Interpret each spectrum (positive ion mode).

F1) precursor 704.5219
strong (>30%): 563.503 [C36H67O4+] 704.521 [C38H75NO8P+ (precursor)]
medium (5-30%): 81.070 [C6H9+] 83.086 [C6H11+] 85.101 [C6H13+] 95.086 [C7H11+] 97.101 [C7H13+] 109.101 [C8H13+] 121.101 [C9H13+] 123.117 [C9H15+] 135.117 [C10H15+] 280.263 [C18H34NO+]
weak (<5%): 69.070 71.085 111.117 [C8H15+] 137.133 [C10H17+] 149.133 219.211 237.221 [C16H29O+] 239.237 253.252 311.258 327.289
What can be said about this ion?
Lipid: PE 33:1 (C38H74NO8P, [M+H]+). It comes off at 15.6 min.

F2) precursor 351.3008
strong (>30%): 84.081 [C5H10N+] 129.103 [C6H13N2O+] 351.301 [C21H39N2O2+ (precursor)]
medium (5-30%): 69.070 [C5H9+] 97.101 [C7H13+] 112.076 [C6H10NO+] 223.206 [C15H27O+] 333.290 [C21H37N2O+ (loss of H2O)]
weak (<5%): 81.070 [C6H9+] 93.070 [C7H9+] 95.086 [C7H11+] 107.086 [C8H11+] 309.290 [C19H37N2O+ (loss of C2H2O)]
What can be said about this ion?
Ion C21H39N2O2+, likely [M+H]+ of C21H38N2O2; structure open. Likely class: Carboxylic acids and derivatives. It comes off at 14.9 min.
Possible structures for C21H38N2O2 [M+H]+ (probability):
0.20 CCCCCCCCCCCCC=CC(=O)NC1CCCCNC1=O (in silico)
0.80 other

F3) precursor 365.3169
strong (>30%): 84.081 [C5H10N+] 129.103 [C6H13N2O+]
medium (5-30%): 365.316 [C22H41N2O2+ (precursor)]
weak (<5%): 81.070 101.108 347.307 363.302
Identity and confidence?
Ion C22H41N2O2+, likely [M+H]+ of C22H40N2O2; structure open. Likely class: Carboxylic acids and derivatives. It comes off at 14.9 min.
Possible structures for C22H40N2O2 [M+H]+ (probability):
0.17 CCCCCCCCCCCCCC=CC(=O)NC1CCCCNC1=O (in silico)
0.83 other

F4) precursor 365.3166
strong (>30%): 84.081 [C5H10N+] 129.102 [C6H13N2O+] 365.316 [C22H41N2O2+ (precursor)]
medium (5-30%): 81.070 [C6H9+] 95.085 [C7H11+] 97.101 [C7H13+] 112.076 [C6H10NO+] 347.306 [C22H39N2O+ (loss of H2O)]
weak (<5%): 69.070 [C5H9+] 85.084 93.070 [C7H9+] 109.101 [C8H13+] 121.101 [C9H13+] 123.117 135.117 [C10H15+] 149.133 236.238 323.306
What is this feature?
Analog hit: FA 16:1 amide of lysine | [M+H]+ | delta -18.0106 | -H2O. That gives C22H41N2O2+. The formula is firmer than the structure. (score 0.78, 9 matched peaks). It comes off at 15.6 min.

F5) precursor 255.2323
strong (>30%): 69.070 [C5H9+] 81.070 [C6H9+] 83.086 [C6H11+] 93.070 [C7H9+] 95.086 [C7H11+] 97.101 [C7H13+] 107.086 [C8H11+] 121.101 [C9H13+] 125.096 [C8H13O+] 135.117 [C10H15+] 139.112 [C9H15O+] 149.132 163.149 219.211 [C16H27+ (loss of 2 H2O)] 237.221 [C16H29O+ (loss of H2O)]
medium (5-30%): 88.076 167.143 [C11H19O+ (loss of C5H12O)] 181.159 [C12H21O+ (loss of C4H10O)] 195.175 [C13H23O+ (loss of C3H8O)]
Identity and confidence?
The ion is C16H31O2+. It comes off at 15.5 min.

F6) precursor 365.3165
strong (>30%): 84.081 [C5H10N+] 129.102 [C6H13N2O+] 365.316 [C22H41N2O2+ (precursor)]
medium (5-30%): 97.101 [C7H13+] 112.076 [C6H10NO+] 347.305 [C22H39N2O+ (loss of H2O)]
weak (<5%): 69.070 [C5H9+] 95.086 [C7H11+] 109.101 [C8H13+] 135.117 [C10H15+] 149.133 236.238
Which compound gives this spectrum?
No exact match. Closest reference: FA 16:1 amide of lysine ([M+H]+ 383.3268), shifted by -18.0106 (-H2O). Ion formula C22H41N2O2+. The formula is firmer than the structure. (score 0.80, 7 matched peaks). It comes off at 15.6 min.

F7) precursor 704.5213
strong (>30%): 563.503 [C36H67O4+] 704.522 [C38H75NO8P+ (precursor)]
medium (5-30%): 81.070 [C6H9+] 83.086 [C6H11+] 85.101 [C6H13+] 95.086 [C7H11+] 97.101 [C7H13+] 109.101 [C8H13+] 121.101 [C9H13+] 123.117 [C9H15+] 135.117 [C10H15+] 280.264 [C18H34NO+]
weak (<5%): 67.054 69.070 71.085 [C5H11+] 111.117 [C8H15+] 137.133 [C10H17+] 149.133 219.212 237.222 [C16H29O+] 253.253 294.280 311.259 327.290
Best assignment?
[M+H]+ of PE 33:1, C38H74NO8P (rule-based lipid annotation). Only the total of carbons and double bonds is known. It comes off at 15.6 min.

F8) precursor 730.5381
strong (>30%): 589.518 [C38H69O4+] 730.537 [C40H77NO8P+ (precursor)]
medium (5-30%): 69.070 [C5H9+] 81.070 [C6H9+] 83.086 [C6H11+] 95.086 [C7H11+] 97.101 [C7H13+] 109.101 [C8H13+] 111.117 [C8H15+] 121.102 [C9H13+] 123.117 [C9H15+] 135.117 [C10H15+] 149.133 [C11H17+] 251.238 [C17H31O+] 265.253 [C18H33O+] 294.280 [C19H36NO+] 365.317
weak (<5%): 163.148 177.164 237.222 [C16H29O+] 308.295 325.275 [C20H37O3+]
Best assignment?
Lipid: PE 35:2 (C40H76NO8P, [M+H]+). Sum composition; the individual chains are not resolved. It comes off at 15.7 min.

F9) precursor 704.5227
strong (>30%): 563.503 [C36H67O4+] 704.521 [C38H75NO8P+ (precursor)]
medium (5-30%): 81.070 [C6H9+] 85.101 [C6H13+] 95.086 [C7H11+] 97.101 [C7H13+] 109.101 [C8H13+] 111.117 [C8H15+] 121.102 [C9H13+] 123.117 [C9H15+] 135.117 [C10H15+] 237.223 [C16H29O+] 280.264 [C18H34NO+]
weak (<5%): 71.086 [C5H11+] 137.133 [C10H17+] 219.211 294.281 311.258
What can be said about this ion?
[M+H]+ of PE 33:1, C38H74NO8P (rule-based lipid annotation). Only the total of carbons and double bonds is known. It comes off at 15.1 min.

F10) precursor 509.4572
strong (>30%): 237.222 [C16H29O+] 255.232 [C16H31O2+]
medium (5-30%): 69.070 [C5H9+] 83.086 [C6H11+] 95.085 [C7H11+] 97.101 [C7H13+] 109.101 [C8H13+] 121.102 [C9H13+] 135.118 [C10H15+] 139.113 [C9H15O+] 149.133 [C11H17+] 163.149 [C12H19+] 219.211 [C16H27+] 473.434 [C32H57O2+ (loss of 2 H2O)]
weak (<5%): 185.154 [C11H21O2+]
Which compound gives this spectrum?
The ion is C32H61O4+. It comes off at 15.5 min.

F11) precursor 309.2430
strong (>30%): 109.065 [C7H9O+] 309.243 [C19H33O3+ (precursor)]
medium (5-30%): 81.070 [C6H9+] 93.070 [C7H9+] 95.086 [C7H11+] 165.128 [C11H17O+] 251.166 [C15H23O3+ (loss of C4H10)] 307.228
weak (<5%): 110.069 123.080 [C8H11O+] 147.116 [C11H15+]
Best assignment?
Ion C19H33O3+, likely [M+H]+ of C19H32O3; structure open. It comes off at 15.7 min.
Possible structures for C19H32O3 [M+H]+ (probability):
0.06 CCCCCc1cc(C)c(CCCCCCCCC(=O)O)o1
0.05 8-(3,4-dimethyl-5-pentylfuran-2-yl)octanoic acid, CCCCCc1oc(CCCCCCCC(=O)O)c(C)c1C
0.04 9-(3,4-dimethyl-5-butylfuran-2-yl)-nonanoic acid, CCCCc1oc(CCCCCCCCC(=O)O)c(C)c1C
0.03 9-(4-methyl-5-pentylfuran-2-yl)nonanoic acid, CCCCCc1oc(CCCCCCCCC(=O)O)cc1C
0.82 other

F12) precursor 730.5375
strong (>30%): 589.518 [C38H69O4+] 730.536 [C40H77NO8P+ (precursor)]
medium (5-30%): 69.070 [C5H9+] 81.070 [C6H9+] 83.085 [C6H11+] 95.086 [C7H11+] 97.101 [C7H13+] 109.101 [C8H13+] 111.117 [C8H15+] 121.102 [C9H13+] 123.117 [C9H15+] 135.117 [C10H15+] 149.133 [C11H17+] 251.237 [C17H31O+] 265.253 [C18H33O+] 294.280 [C19H36NO+] 325.274 [C20H37O3+] 365.317
weak (<5%): 137.132 [C10H17+] 151.149 [C11H19+] 163.148 233.227 [C17H29+] 308.296 339.290
What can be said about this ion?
Lipid: PE 35:2 (C40H76NO8P, [M+H]+). It comes off at 15.7 min.

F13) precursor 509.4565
strong (>30%): 237.222 [C16H29O+] 255.232 [C16H31O2+]
medium (5-30%): 83.085 [C6H11+] 95.086 [C7H11+] 97.101 [C7H13+] 109.101 [C8H13+] 111.117 [C8H15+] 121.101 [C9H13+] 135.117 [C10H15+] 139.113 [C9H15O+] 149.133 [C11H17+] 153.127 [C10H17O+] 163.148 [C12H19+] 171.138 [C10H19O2+] 219.211 [C16H27+] 491.446 [C32H59O3+ (loss of H2O)]
weak (<5%): 69.070 [C5H9+] 185.154 [C11H21O2+]
What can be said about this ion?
The ion is C32H61O4+. It comes off at 15.5 min.

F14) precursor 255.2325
strong (>30%): 69.070 [C5H9+] 81.070 [C6H9+] 83.086 [C6H11+] 93.070 [C7H9+] 97.102 [C7H13+] 107.086 [C8H11+] 111.081 [C7H11O+] 121.101 [C9H13+] 125.096 [C8H13O+] 135.117 [C10H15+] 149.134 219.211 [C16H27+ (loss of 2 H2O)] 237.222 [C16H29O+ (loss of H2O)]
Annotation?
The ion is C16H31O2+. It comes off at 15.5 min.

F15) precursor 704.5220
strong (>30%): 563.503 [C36H67O4+] 704.522 [C38H75NO8P+ (precursor)]
medium (5-30%): 83.086 [C6H11+] 95.086 [C7H11+] 97.101 [C7H13+] 109.101 [C8H13+] 111.117 [C8H15+] 121.101 [C9H13+] 135.117 [C10H15+] 137.133 [C10H17+] 237.221 [C16H29O+] 280.264 [C18H34NO+]
weak (<5%): 67.055 71.085 149.133 219.211 294.278 311.259 [C19H35O3+]
Best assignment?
Level 3: PE 33:1 | C38H74NO8P | [M+H]+. It comes off at 15.3 min.

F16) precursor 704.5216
strong (>30%): 563.503 [C36H67O4+] 704.521 [C38H75NO8P+ (precursor)]
medium (5-30%): 71.086 [C5H11+] 81.070 [C6H9+] 85.102 [C6H13+] 95.086 [C7H11+] 97.102 [C7H13+] 109.101 [C8H13+] 121.102 [C9H13+] 135.117 [C10H15+] 237.222 [C16H29O+] 280.264 [C18H34NO+]
weak (<5%): 219.211 [C16H27+] 294.279 311.258 327.290
Annotation?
PE 33:1, C38H74NO8P, [M+H]+; phosphatidylethanolamine by its class-specific fragments. Only the total of carbons and double bonds is known. It comes off at 15.1 min.

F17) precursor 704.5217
strong (>30%): 563.503 [C36H67O4+] 704.522 [C38H75NO8P+ (precursor)]
medium (5-30%): 71.085 [C5H11+] 81.070 [C6H9+] 83.086 [C6H11+] 85.101 [C6H13+] 95.086 [C7H11+] 97.101 [C7H13+] 109.101 [C8H13+] 111.117 [C8H15+] 121.102 [C9H13+] 135.117 [C10H15+] 137.133 [C10H17+] 237.222 [C16H29O+] 280.265 [C18H34NO+]
weak (<5%): 149.133 163.148 219.211 239.237 294.280 311.258 [C19H35O3+]
Best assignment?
Fragments are those of a phosphatidylethanolamine. Mass fits PE 33:1, C38H74NO8P, as [M+H]+. It comes off at 15.3 min.

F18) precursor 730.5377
strong (>30%): 589.519 [C38H69O4+] 730.537 [C40H77NO8P+ (precursor)]
medium (5-30%): 69.070 [C5H9+] 81.070 [C6H9+] 95.086 [C7H11+] 109.102 [C8H13+] 121.101 [C9H13+] 135.117 [C10H15+] 149.133 [C11H17+] 251.239 294.280 [C19H36NO+]
weak (<5%): 233.227
What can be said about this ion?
Level 3: PE 35:2 | C40H76NO8P | [M+H]+. Only the total of carbons and double bonds is known. It comes off at 15.4 min.

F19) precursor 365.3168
strong (>30%): 84.081 [C5H10N+] 129.102 [C6H13N2O+] 365.316 [C22H41N2O2+ (precursor)]
medium (5-30%): 81.070 [C6H9+] 95.086 [C7H11+] 97.101 [C7H13+] 112.076 [C6H10NO+] 347.305 [C22H39N2O+ (loss of H2O)]
weak (<5%): 69.070 [C5H9+] 93.070 [C7H9+] 109.101 [C8H13+] 135.117 [C10H15+] 149.133 236.238 323.306
Identity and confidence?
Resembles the [M+H]+ spectrum of FA 16:1 amide of lysine (m/z 383.3268); the precursor differs by -H2O. That gives C22H41N2O2+. The link is tentative. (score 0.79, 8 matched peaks). It comes off at 15.6 min.

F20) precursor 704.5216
strong (>30%): 563.503 [C36H67O4+] 704.521 [C38H75NO8P+ (precursor)]
medium (5-30%): 71.086 [C5H11+] 81.070 [C6H9+] 83.086 [C6H11+] 85.101 [C6H13+] 95.086 [C7H11+] 97.101 [C7H13+] 109.101 [C8H13+] 111.117 [C8H15+] 121.102 [C9H13+] 123.117 [C9H15+] 135.117 [C10H15+] 137.132 [C10H17+] 280.264 [C18H34NO+]
weak (<5%): 219.211 237.222 [C16H29O+] 294.280 311.258
Which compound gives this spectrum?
[M+H]+ of PE 33:1, C38H74NO8P (rule-based lipid annotation). Only the total of carbons and double bonds is known. It comes off at 15.4 min.

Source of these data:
Organism: Vibrio
Acquired on: impact II
Extract: Lyophilized
Medium: agar
Strain: MCA25
Project: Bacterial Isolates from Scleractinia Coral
